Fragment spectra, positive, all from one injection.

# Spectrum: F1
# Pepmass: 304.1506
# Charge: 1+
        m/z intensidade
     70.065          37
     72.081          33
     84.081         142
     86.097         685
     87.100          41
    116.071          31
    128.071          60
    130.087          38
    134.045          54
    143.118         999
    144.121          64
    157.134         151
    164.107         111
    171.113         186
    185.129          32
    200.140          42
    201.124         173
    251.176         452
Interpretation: Ion C12H22N3O6+, likely [M+H]+ of C12H21N3O6; structure open. RT = 30 s.
Chance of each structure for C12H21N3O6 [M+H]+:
  Gly-Ile-Asp, CCC(C)C(NC(=O)CN)C(=O)NC(CC(=O)O)C(=O)O 10%
  Gly-Leu-Asp, CC(C)CC(NC(=O)CN)C(=O)NC(CC(=O)O)C(=O)O 6%
  not listed 84%
Peaks:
  m/z 84.081 C5H10N+
  m/z 86.097 C5H12N+
  m/z 128.071 C6H10NO2+
  m/z 134.045 C4H8NO4+
  m/z 143.118 C7H15N2O+
  m/z 157.134 C8H17N2O+
  m/z 164.107 C10H14NO+
  m/z 171.113 C8H15N2O2+
  m/z 200.140 C9H18N3O2+
  m/z 201.124 C9H17N2O3+

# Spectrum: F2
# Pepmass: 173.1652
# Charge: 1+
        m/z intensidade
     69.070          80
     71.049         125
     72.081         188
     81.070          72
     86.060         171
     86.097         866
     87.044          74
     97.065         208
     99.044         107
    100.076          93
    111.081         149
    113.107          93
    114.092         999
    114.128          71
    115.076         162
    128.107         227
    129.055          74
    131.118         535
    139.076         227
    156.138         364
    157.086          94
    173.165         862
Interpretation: Ion C9H21N2O+, likely [M+H]+ of C9H20N2O; structure open. RT = 31 s.
Chance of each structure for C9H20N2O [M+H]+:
  N-(5-aminopentyl)butanamide, CCCC(=O)NCCCCCN (in silico) 10%
  N-(5-aminopentyl)-2-methylpropanamide, CC(C)C(=O)NCCCCCN 9%
  not listed 81%
Peaks:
  m/z 69.070 C5H9+
  m/z 71.049 C4H7O+
  m/z 72.081 C4H10N+
  m/z 81.070 C6H9+ (loss of C3H12N2O)
  m/z 86.060 C4H8NO+ (loss of C5H13N)
  m/z 86.097 C5H12N+ (loss of C4H9NO)
  m/z 100.076 C5H10NO+ (loss of C4H11N)
  m/z 113.107 C6H13N2+ (loss of C3H8O)
  m/z 114.092 C6H12NO+ (loss of C3H9N)
  m/z 114.128 C7H16N+ (loss of C2H5NO)
  m/z 128.107 C7H14NO+ (loss of C2H7N)
  m/z 131.118 C6H15N2O+ (loss of C3H6)
  m/z 156.138 C9H18NO+ (loss of NH3)
  m/z 173.165 C9H21N2O+ (precursor)

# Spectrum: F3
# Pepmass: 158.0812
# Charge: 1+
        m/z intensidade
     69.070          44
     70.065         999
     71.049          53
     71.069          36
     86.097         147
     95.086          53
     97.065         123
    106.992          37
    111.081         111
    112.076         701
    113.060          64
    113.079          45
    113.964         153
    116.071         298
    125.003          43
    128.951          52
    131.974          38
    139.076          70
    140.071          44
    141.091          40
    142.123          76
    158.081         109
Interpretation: Level 3: related to the [M+H]+ ion of 4-Homoectoine, CC1=NC(C(=O)O)CCCN1, with +O -HN (+0.9840 Da). Ion C7H12NO3+, neutral C7H11NO3. The link is tentative. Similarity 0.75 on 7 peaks. RT = 32 s.
Peaks:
  m/z 70.065 C4H8N+ (loss of C3H4O3)
  m/z 71.049 C4H7O+ (loss of C3H5NO2)
  m/z 97.065 C6H9O+ (loss of CH3NO2)
  m/z 112.076 C6H10NO+ (loss of CH2O2)
  m/z 116.071 C5H10NO2+ (loss of C2H2O)
  m/z 140.071 C7H10NO2+ (loss of H2O)
  m/z 158.081 C7H12NO3+ (precursor)

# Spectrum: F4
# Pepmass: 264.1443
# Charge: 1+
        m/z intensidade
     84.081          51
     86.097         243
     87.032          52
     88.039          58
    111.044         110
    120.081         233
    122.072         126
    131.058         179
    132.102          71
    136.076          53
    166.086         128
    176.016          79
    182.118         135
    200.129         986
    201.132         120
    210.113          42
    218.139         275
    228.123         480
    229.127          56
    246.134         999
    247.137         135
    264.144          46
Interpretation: Ion C11H22NO6+, likely [M+H]+ of C11H21NO6; structure open. Class: Carboxylic acids and derivatives. RT = 33 s.
Chance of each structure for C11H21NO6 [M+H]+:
  CC(C)CC(NCC(=O)C(O)C(O)CO)C(=O)O 19%
  CC(C)CC(NCC1(O)OCC(O)C1O)C(=O)O (in silico) 11%
  CCC(C)C(NCC(=O)C(O)C(O)CO)C(=O)O 4%
  not listed 66%
Peaks:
  m/z 84.081 C5H10N+
  m/z 86.097 C5H12N+
  m/z 88.039 C3H6NO2+
  m/z 111.044 C6H7O2+
  m/z 120.081 C8H10N+
  m/z 132.102 C6H14NO2+
  m/z 136.076 C8H10NO+
  m/z 166.086 C9H12NO2+ (loss of C2H10O4)
  m/z 182.118 C10H16NO2+ (loss of CH6O4)
  m/z 200.129 C10H18NO3+ (loss of CH2O2 + H2O)
  m/z 210.113 C11H16NO3+ (loss of 3 H2O)
  m/z 218.139 C10H20NO4+ (loss of CH2O2)
  m/z 228.123 C11H18NO4+ (loss of 2 H2O)
  m/z 246.134 C11H20NO5+ (loss of H2O)
  m/z 264.144 C11H22NO6+ (precursor)

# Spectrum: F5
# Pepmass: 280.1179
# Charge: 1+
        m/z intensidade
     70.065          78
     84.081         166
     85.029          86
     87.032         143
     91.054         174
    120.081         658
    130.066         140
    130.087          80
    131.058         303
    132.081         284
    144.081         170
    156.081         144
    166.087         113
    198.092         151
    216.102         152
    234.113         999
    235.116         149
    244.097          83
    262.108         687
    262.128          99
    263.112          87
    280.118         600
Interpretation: Composition C14H18NO5+; not identified further. RT = 34 s.
Peaks:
  m/z 70.065 C4H8N+
  m/z 84.081 C5H10N+
  m/z 85.029 C4H5O2+
  m/z 91.054 C7H7+
  m/z 120.081 C8H10N+
  m/z 130.066 C9H8N+
  m/z 130.087 C6H12NO2+
  m/z 132.081 C9H10N+
  m/z 144.081 C10H10N+
  m/z 156.081 C11H10N+
  m/z 166.087 C9H12NO2+
  m/z 198.092 C13H12NO+ (loss of CH6O4)
  m/z 216.102 C13H14NO2+ (loss of CH2O2 + H2O)
  m/z 234.113 C13H16NO3+ (loss of CH2O2)
  m/z 244.097 C14H14NO3+ (loss of 2 H2O)
  m/z 262.108 C14H16NO4+ (loss of H2O)
  m/z 280.118 C14H18NO5+ (precursor)

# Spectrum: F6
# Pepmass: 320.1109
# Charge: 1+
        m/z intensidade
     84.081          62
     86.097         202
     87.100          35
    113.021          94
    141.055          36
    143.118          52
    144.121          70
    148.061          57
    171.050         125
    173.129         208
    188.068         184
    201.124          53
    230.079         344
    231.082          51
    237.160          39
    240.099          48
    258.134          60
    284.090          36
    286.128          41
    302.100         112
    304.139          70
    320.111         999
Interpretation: Ion C14H19NNaO6+, likely [M+Na]+ of C14H19NO6; structure open. Class: Carboxylic acids and derivatives. RT = 35 s.
Chance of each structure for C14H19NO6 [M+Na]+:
  O=C(O)C(Cc1ccccc1)NCC(=O)C(O)C(O)CO 15%
  O=CC(NC(Cc1ccccc1)C(=O)O)C(O)C(O)CO (in silico) 5%
  not listed 80%
Peaks:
  m/z 84.081 C5H10N+
  m/z 86.097 C5H12N+
  m/z 113.021 C3H6NaO3+
  m/z 141.055 C7H9O3+
  m/z 148.061 C5H10NO4+
  m/z 188.068 C9H11NNaO2+
  m/z 230.079 C11H13NNaO3+ (loss of C3H6O3)
  m/z 240.099 C13H15NNaO2+ (loss of CH4O4)
  m/z 302.100 C14H17NNaO5+ (loss of H2O)
  m/z 320.111 C14H19NNaO6+ (precursor)

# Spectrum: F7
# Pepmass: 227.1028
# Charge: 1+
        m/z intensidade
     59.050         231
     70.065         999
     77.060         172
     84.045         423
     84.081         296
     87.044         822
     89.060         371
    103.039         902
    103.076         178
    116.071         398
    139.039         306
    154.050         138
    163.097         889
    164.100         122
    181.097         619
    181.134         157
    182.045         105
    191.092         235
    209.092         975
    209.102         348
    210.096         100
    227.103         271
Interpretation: Ion C10H15N2O4+, likely [M+H]+ of C10H14N2O4; structure open. RT = 36 s.
Peaks:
  m/z 59.050 C3H7O+
  m/z 70.065 C4H8N+
  m/z 77.060 C3H9O2+
  m/z 84.045 C4H6NO+
  m/z 84.081 C5H10N+
  m/z 87.044 C4H7O2+
  m/z 89.060 C4H9O2+
  m/z 103.039 C4H7O3+
  m/z 103.076 C5H11O2+
  m/z 116.071 C5H10NO2+
  m/z 139.039 C7H7O3+ (loss of C3H8N2O)
  m/z 154.050 C7H8NO3+ (loss of C3H7NO)
  m/z 181.097 C9H13N2O2+ (loss of CH2O2)
  m/z 182.045 C8H8NO4+ (loss of C2H7N)
  m/z 209.092 C10H13N2O3+ (loss of H2O)
  m/z 227.103 C10H15N2O4+ (precursor)

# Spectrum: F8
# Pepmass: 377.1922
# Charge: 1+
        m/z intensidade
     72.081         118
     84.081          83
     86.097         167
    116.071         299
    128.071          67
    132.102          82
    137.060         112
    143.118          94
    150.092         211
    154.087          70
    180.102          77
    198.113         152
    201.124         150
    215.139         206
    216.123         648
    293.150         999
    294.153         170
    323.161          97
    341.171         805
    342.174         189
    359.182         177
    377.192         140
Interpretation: Ion C16H29N2O8+, likely [M+H]+ of C16H28N2O8; structure open. RT = 39 s.
Peaks:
  m/z 72.081 C4H10N+
  m/z 84.081 C5H10N+
  m/z 86.097 C5H12N+
  m/z 116.071 C5H10NO2+
  m/z 128.071 C6H10NO2+
  m/z 132.102 C6H14NO2+
  m/z 137.060 C8H9O2+
  m/z 143.118 C7H15N2O+
  m/z 150.092 C9H12NO+
  m/z 154.087 C8H12NO2+
  m/z 180.102 C10H14NO2+
  m/z 198.113 C10H16NO3+
  m/z 201.124 C9H17N2O3+
  m/z 215.139 C10H19N2O3+
  m/z 216.123 C10H18NO4+
  m/z 293.150 C15H21N2O4+ (loss of CH8O4)
  m/z 323.161 C16H23N2O5+ (loss of 3 H2O)
  m/z 341.171 C16H25N2O6+ (loss of 2 H2O)
  m/z 359.182 C16H27N2O7+ (loss of H2O)
  m/z 377.192 C16H29N2O8+ (precursor)

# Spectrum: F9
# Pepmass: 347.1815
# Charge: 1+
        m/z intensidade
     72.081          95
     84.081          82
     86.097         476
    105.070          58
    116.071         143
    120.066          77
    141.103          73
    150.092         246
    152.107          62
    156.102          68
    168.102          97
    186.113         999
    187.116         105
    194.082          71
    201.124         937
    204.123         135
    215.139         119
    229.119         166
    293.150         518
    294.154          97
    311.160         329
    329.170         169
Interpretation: Ion C15H27N2O7+, likely [M+H]+ of C15H26N2O7; structure open. RT = 39 s.
Peaks:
  m/z 72.081 C4H10N+
  m/z 84.081 C5H10N+
  m/z 86.097 C5H12N+
  m/z 105.070 C8H9+
  m/z 116.071 C5H10NO2+
  m/z 120.066 C4H10NO3+
  m/z 141.103 C7H13N2O+
  m/z 150.092 C9H12NO+
  m/z 152.107 C9H14NO+
  m/z 156.102 C8H14NO2+
  m/z 168.102 C9H14NO2+
  m/z 186.113 C9H16NO3+
  m/z 201.124 C9H17N2O3+
  m/z 204.123 C9H18NO4+
  m/z 215.139 C10H19N2O3+
  m/z 229.119 C10H17N2O4+
  m/z 293.150 C15H21N2O4+ (loss of 3 H2O)
  m/z 311.160 C15H23N2O5+ (loss of 2 H2O)
  m/z 329.170 C15H25N2O6+ (loss of H2O)

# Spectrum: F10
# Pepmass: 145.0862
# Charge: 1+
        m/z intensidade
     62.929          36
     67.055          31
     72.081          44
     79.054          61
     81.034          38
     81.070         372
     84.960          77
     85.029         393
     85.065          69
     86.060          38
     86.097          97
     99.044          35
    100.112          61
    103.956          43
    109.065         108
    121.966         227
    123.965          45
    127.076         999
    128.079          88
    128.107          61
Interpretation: Ion C7H13O3+, likely [M+H]+ of C7H12O3; structure open. RT = 41 s.
Chance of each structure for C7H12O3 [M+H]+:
  3-(oxolan-2-yl)propanoic acid, O=C(O)CCC1CCCO1 6%
  5-(2-hydroxypropyl)oxolan-2-one, CC(O)CC1CCC(=O)O1 4%
  not listed 90%
Peaks:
  m/z 79.054 C6H7+ (loss of CH6O3)
  m/z 81.070 C6H9+ (loss of CH2O2 + H2O)
  m/z 85.029 C4H5O2+ (loss of C3H8O)
  m/z 85.065 C5H9O+ (loss of C2H4O2)
  m/z 109.065 C7H9O+ (loss of 2 H2O)
  m/z 127.076 C7H11O2+ (loss of H2O)

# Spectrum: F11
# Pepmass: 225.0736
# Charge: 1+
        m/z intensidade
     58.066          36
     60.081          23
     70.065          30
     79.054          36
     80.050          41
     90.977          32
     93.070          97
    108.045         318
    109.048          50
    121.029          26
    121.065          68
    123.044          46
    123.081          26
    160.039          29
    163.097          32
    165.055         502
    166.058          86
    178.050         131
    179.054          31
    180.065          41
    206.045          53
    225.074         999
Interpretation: Composition C9H14NaO5+; not identified further. Another ion of the same compound would help confirm this. RT = 42 s.
Peaks:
  m/z 79.054 C6H7+
  m/z 93.070 C7H9+
  m/z 121.029 C7H5O2+
  m/z 121.065 C8H9O+
  m/z 123.044 C7H7O2+
  m/z 123.081 C8H11O+
  m/z 165.055 C9H9O3+ (loss of H5NaO2)
  m/z 225.074 C9H14NaO5+ (precursor)

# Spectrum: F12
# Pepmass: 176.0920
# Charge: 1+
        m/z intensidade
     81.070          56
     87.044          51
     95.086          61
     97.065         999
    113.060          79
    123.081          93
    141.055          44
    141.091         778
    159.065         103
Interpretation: Composition C7H14NO4+; not identified further. RT = 43 s.
Peaks:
  m/z 81.070 C6H9+ (loss of CH5NO4)
  m/z 87.044 C4H7O2+ (loss of C3H7NO2)
  m/z 97.065 C6H9O+ (loss of CH5NO3)
  m/z 113.060 C6H9O2+ (loss of CH5NO2)
  m/z 141.055 C7H9O3+ (loss of H2O + NH3)
  m/z 159.065 C7H11O4+ (loss of NH3)

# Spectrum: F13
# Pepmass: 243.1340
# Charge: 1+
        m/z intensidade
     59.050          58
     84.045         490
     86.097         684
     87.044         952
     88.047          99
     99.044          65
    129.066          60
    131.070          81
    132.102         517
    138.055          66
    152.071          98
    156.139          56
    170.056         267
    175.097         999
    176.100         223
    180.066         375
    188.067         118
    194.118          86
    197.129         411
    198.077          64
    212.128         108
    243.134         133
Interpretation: Composition C11H19N2O4+; not identified further. RT = 44 s.
Peaks:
  m/z 59.050 C3H7O+
  m/z 84.045 C4H6NO+
  m/z 86.097 C5H12N+
  m/z 87.044 C4H7O2+
  m/z 99.044 C5H7O2+
  m/z 129.066 C5H9N2O2+
  m/z 131.070 C6H11O3+
  m/z 132.102 C6H14NO2+
  m/z 138.055 C7H8NO2+
  m/z 152.071 C8H10NO2+ (loss of C3H9NO2)
  m/z 156.139 C9H18NO+ (loss of C2HNO3)
  m/z 175.097 C8H15O4+ (loss of C3H4N2)
  m/z 180.066 C9H10NO3+ (loss of C2H9NO)
  m/z 197.129 C10H17N2O2+ (loss of CH2O2)
  m/z 198.077 C9H12NO4+ (loss of C2H7N)
  m/z 243.134 C11H19N2O4+ (precursor)

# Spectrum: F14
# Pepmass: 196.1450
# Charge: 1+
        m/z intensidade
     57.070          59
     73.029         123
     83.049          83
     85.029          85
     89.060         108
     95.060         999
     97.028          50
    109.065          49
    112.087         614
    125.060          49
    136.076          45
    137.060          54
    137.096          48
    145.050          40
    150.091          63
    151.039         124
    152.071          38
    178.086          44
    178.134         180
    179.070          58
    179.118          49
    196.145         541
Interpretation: Ion C10H18N3O+, likely [M+H]+ of C10H17N3O; structure open. RT = 44 s.
Peaks:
  m/z 57.070 C4H9+
  m/z 83.049 C5H7O+
  m/z 95.060 C5H7N2+
  m/z 109.065 C7H9O+ (loss of C3H9N3)
  m/z 112.087 C5H10N3+ (loss of C5H8O)
  m/z 136.076 C8H10NO+ (loss of C2H8N2)
  m/z 137.096 C9H13O+ (loss of CH5N3)
  m/z 150.091 C9H12NO+ (loss of CH6N2)
  m/z 178.134 C10H16N3+ (loss of H2O)
  m/z 179.118 C10H15N2O+ (loss of NH3)
  m/z 196.145 C10H18N3O+ (precursor)

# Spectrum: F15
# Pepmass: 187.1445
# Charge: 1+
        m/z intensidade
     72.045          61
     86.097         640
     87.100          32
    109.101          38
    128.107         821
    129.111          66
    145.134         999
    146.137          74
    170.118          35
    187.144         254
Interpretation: Level 2: N-(5-acetamidopentyl)acetamide | C9H18N2O2 | [M+H]+ | CC(=O)NCCCCCNC(C)=O. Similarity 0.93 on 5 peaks. RT = 46 s.
Peaks:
  m/z 72.045 C3H6NO+
  m/z 86.097 C5H12N+
  m/z 128.107 C7H14NO+ from *CCCCCNC(C)=O
  m/z 145.134 C7H17N2O+ (loss of C2H2O)
  m/z 187.144 C9H19N2O2+ (precursor)

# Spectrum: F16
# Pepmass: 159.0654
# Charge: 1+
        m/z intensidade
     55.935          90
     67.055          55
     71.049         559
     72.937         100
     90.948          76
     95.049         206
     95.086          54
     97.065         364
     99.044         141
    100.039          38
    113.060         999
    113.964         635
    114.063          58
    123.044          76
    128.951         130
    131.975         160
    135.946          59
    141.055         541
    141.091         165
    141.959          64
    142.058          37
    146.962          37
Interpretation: Ion C7H11O4+, likely [M+H]+ of C7H10O4; structure open. RT = 47 s.
Peaks:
  m/z 67.055 C5H7+ (loss of C2H4O4)
  m/z 71.049 C4H7O+ (loss of C3H4O3)
  m/z 95.049 C6H7O+ (loss of CH2O2 + H2O)
  m/z 97.065 C6H9O+ (loss of CH2O3)
  m/z 99.044 C5H7O2+ (loss of C2H4O2)
  m/z 113.060 C6H9O2+ (loss of CH2O2)
  m/z 123.044 C7H7O2+ (loss of 2 H2O)
  m/z 141.055 C7H9O3+ (loss of H2O)

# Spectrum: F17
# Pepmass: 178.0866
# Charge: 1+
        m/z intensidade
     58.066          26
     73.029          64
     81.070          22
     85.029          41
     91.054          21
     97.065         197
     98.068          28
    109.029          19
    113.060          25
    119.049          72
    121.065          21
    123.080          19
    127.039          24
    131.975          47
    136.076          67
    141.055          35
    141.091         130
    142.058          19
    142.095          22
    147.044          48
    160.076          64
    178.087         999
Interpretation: Composition C10H12NO2+; not identified further. RT = 49 s.
Peaks:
  m/z 58.066 C3H8N+
  m/z 73.029 C3H5O2+
  m/z 81.070 C6H9+ (loss of C4H3NO2)
  m/z 85.029 C4H5O2+ (loss of C6H7N)
  m/z 91.054 C7H7+ (loss of C3H5NO2)
  m/z 97.065 C6H9O+ (loss of C4H3NO)
  m/z 109.029 C6H5O2+ (loss of C4H7N)
  m/z 113.060 C6H9O2+ (loss of C4H3N)
  m/z 119.049 C8H7O+ (loss of C2H5NO)
  m/z 121.065 C8H9O+ (loss of C2H3NO)
  m/z 123.080 C8H11O+ (loss of C2HNO)
  m/z 136.076 C8H10NO+ (loss of C2H2O)
  m/z 147.044 C9H7O2+ (loss of CH5N)
  m/z 160.076 C10H10NO+ (loss of H2O)
  m/z 178.087 C10H12NO2+ (precursor)

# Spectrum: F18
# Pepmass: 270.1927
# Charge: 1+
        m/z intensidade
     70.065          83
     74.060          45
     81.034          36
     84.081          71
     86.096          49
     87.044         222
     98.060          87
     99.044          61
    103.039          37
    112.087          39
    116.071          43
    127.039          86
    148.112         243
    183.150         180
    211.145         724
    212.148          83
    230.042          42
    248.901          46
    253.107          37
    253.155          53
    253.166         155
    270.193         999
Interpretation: Ion C12H24N5O2+, likely [M+H]+ of C12H23N5O2; structure open. RT = 50 s.
Chance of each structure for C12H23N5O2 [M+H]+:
  cyclo(L-Leu-Arg), CC(C)CC1NC(=O)C(CCCNC(=N)N)NC1=O 46%
  CCC(C)C1NC(=O)C(CCCNC(=N)N)NC1=O (in silico) 5%
  not listed 49%
Peaks:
  m/z 70.065 C4H8N+
  m/z 74.060 C3H8NO+
  m/z 81.034 C5H5O+
  m/z 84.081 C5H10N+
  m/z 86.096 C5H12N+
  m/z 87.044 C4H7O2+
  m/z 98.060 C5H8NO+
  m/z 99.044 C5H7O2+
  m/z 112.087 C5H10N3+
  m/z 116.071 C5H10NO2+
  m/z 148.112 C10H14N+
  m/z 183.150 C10H19N2O+ (loss of C2H5N3O)
  m/z 211.145 C11H19N2O2+ (loss of CH5N3)
  m/z 253.166 C12H21N4O2+ (loss of NH3)
  m/z 270.193 C12H24N5O2+ (precursor)

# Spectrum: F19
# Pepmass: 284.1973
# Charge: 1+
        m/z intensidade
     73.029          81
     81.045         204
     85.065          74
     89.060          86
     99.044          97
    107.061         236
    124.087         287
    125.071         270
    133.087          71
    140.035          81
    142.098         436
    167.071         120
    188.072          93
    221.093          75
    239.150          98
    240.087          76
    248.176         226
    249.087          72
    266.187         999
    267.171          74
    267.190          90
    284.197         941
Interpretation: Ion C14H26N3O3+, likely [M+H]+ of C14H25N3O3; structure open. RT = 52 s.
Chance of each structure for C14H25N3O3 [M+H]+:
  CCCCCC(O)CC(=O)NC(CO)Cc1cnc[nH]1 (in silico) 6%
  O=C(CCCCCCCO)NC(CO)Cc1cnc[nH]1 (in silico) 3%
  CCC(O)CCCCC(=O)NC(CO)Cc1cnc[nH]1 (in silico) 3%
  not listed 88%
Peaks:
  m/z 73.029 C3H5O2+
  m/z 81.045 C4H5N2+
  m/z 85.065 C5H9O+
  m/z 99.044 C5H7O2+
  m/z 107.061 C6H7N2+
  m/z 124.087 C6H10N3+
  m/z 125.071 C6H9N2O+
  m/z 140.035 C6H6NO3+
  m/z 142.098 C6H12N3O+
  m/z 167.071 C9H11O3+
  m/z 248.176 C14H22N3O+ (loss of 2 H2O)
  m/z 266.187 C14H24N3O2+ (loss of H2O)
  m/z 267.171 C14H23N2O3+ (loss of NH3)
  m/z 284.197 C14H26N3O3+ (precursor)

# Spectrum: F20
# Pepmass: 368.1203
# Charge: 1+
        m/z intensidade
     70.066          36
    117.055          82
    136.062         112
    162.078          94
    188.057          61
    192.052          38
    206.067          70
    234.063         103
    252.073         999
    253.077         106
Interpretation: Ion C14H18N5O7+, likely [M+H]+ of C14H17N5O7; structure open. RT = 54 s.
Chance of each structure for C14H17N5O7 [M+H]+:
  O=C(O)CC(Nc1ncnc2c1ncn2C1CC(O)C(CO)O1)C(=O)O (in silico) 21%
  not listed 79%
Peaks:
  m/z 117.055 C5H9O3+
  m/z 136.062 C5H6N5+
  m/z 162.078 C7H8N5+
  m/z 188.057 C8H6N5O+
  m/z 206.067 C8H8N5O2+
  m/z 234.063 C9H8N5O3+
  m/z 252.073 C9H10N5O4+

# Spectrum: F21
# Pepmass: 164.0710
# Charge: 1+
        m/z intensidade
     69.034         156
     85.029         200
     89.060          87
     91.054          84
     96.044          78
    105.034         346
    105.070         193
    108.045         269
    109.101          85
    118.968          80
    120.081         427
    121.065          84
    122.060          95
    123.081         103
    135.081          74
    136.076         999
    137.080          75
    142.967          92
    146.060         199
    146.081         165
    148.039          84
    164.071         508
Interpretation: Composition C9H10NO2+; not identified further. RT = 57 s.
Chance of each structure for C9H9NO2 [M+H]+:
  3-hydroxy-3-methyloxindole, CC1(O)C(=O)Nc2ccccc21 16%
  not listed 84%
Peaks:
  m/z 69.034 C4H5O+ (loss of C5H5NO)
  m/z 85.029 C4H5O2+ (loss of C5H5N)
  m/z 91.054 C7H7+ (loss of C2H3NO2)
  m/z 96.044 C5H6NO+ (loss of C4H4O)
  m/z 105.034 C7H5O+ (loss of C2H5NO)
  m/z 105.070 C8H9+ (loss of CHNO2)
  m/z 108.045 C6H6NO+ (loss of C3H4O)
  m/z 120.081 C8H10N+ (loss of CO2)
  m/z 121.065 C8H9O+ (loss of HNCO)
  m/z 122.060 C7H8NO+ (loss of C2H2O)
  m/z 136.076 C8H10NO+ (loss of CO)
  m/z 146.060 C9H8NO+ (loss of H2O)
  m/z 148.039 C8H6NO2+ (loss of CH4)
  m/z 164.071 C9H10NO2+ (precursor)

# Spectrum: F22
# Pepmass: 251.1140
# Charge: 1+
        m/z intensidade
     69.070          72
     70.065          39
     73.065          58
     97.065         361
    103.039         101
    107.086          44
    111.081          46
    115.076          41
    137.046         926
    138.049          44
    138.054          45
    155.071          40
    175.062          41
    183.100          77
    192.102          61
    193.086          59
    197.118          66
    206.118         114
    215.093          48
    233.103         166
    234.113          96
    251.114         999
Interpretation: Best ion formula, uncertain: C11H15N4O3+. RT = 58 s.
Peaks:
  m/z 69.070 C5H9+
  m/z 70.065 C4H8N+
  m/z 73.065 C4H9O+
  m/z 97.065 C6H9O+
  m/z 103.039 C4H7O3+
  m/z 107.086 C8H11+
  m/z 111.081 C7H11O+
  m/z 115.076 C6H11O2+
  m/z 137.046 C5H5N4O+
  m/z 155.071 C8H11O3+ (loss of C3H4N4)
  m/z 175.062 C8H7N4O+ (loss of C3H8O2)
  m/z 215.093 C11H11N4O+ (loss of 2 H2O)
  m/z 233.103 C11H13N4O2+ (loss of H2O)
  m/z 251.114 C11H15N4O3+ (precursor)

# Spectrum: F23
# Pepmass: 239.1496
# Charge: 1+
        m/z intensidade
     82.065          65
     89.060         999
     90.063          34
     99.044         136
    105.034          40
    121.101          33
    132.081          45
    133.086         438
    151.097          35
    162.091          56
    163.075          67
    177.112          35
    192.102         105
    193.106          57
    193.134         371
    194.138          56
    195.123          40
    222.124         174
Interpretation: Composition C10H23O6+; not identified further. May be an in-source fragment. RT = 59 s.
Peaks:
  m/z 89.060 C4H9O2+
  m/z 99.044 C5H7O2+
  m/z 105.034 C7H5O+
  m/z 133.086 C6H13O3+
  m/z 195.123 C8H19O5+ (loss of C2H4O)

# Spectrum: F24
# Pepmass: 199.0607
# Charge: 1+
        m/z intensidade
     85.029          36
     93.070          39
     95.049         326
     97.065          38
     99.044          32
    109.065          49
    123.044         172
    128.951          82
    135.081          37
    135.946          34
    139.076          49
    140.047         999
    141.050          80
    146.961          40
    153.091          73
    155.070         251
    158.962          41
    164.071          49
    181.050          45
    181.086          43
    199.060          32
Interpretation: Tentative: Syringic acid (C9H10O5, [M+H]+), COc1cc(C(=O)O)cc(OC)c1O, or a close isomer. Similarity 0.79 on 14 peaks. RT = 60 s.
Peaks:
  m/z 95.049 C6H7O+
  m/z 123.044 C7H7O2+ (loss of C2H4O3)
  m/z 140.047 C7H8O3+•
  m/z 155.070 C8H11O3+ (loss of CO2)
  m/z 181.050 C9H9O4+ (loss of H2O)
  m/z 199.060 C9H11O5+ (precursor)

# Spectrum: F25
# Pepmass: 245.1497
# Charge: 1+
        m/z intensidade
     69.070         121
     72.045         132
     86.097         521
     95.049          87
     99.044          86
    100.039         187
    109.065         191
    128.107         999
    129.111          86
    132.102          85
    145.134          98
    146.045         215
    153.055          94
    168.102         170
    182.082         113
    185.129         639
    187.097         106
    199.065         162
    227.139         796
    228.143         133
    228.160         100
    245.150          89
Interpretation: Ion C11H21N2O4+, likely [M+H]+ of C11H20N2O4; structure open. RT = 61 s.
Chance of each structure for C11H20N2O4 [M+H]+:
  CC(=O)NCCCCCNC(=O)CCC(=O)O (in silico) 22%
  not listed 78%
Peaks:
  m/z 69.070 C5H9+
  m/z 72.045 C3H6NO+
  m/z 86.097 C5H12N+
  m/z 95.049 C6H7O+
  m/z 99.044 C5H7O2+
  m/z 100.039 C4H6NO2+
  m/z 109.065 C7H9O+
  m/z 128.107 C7H14NO+
  m/z 132.102 C6H14NO2+
  m/z 145.134 C7H17N2O+
  m/z 146.045 C5H8NO4+ (loss of C6H13N)
  m/z 153.055 C8H9O3+ (loss of C3H12N2O)
  m/z 168.102 C9H14NO2+ (loss of C2H7NO2)
  m/z 182.082 C9H12NO3+ (loss of C2H9NO)
  m/z 185.129 C9H17N2O2+ (loss of C2H4O2)
  m/z 187.097 C9H15O4+ (loss of C2H6N2)
  m/z 227.139 C11H19N2O3+ (loss of H2O)
  m/z 245.150 C11H21N2O4+ (precursor)

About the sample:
Organism or sample type: Homo sapiens
Instrument: Q Exactive
Study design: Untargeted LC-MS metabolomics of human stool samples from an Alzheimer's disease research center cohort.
Material: stool
Title: U19 Stanford ADRC Samples
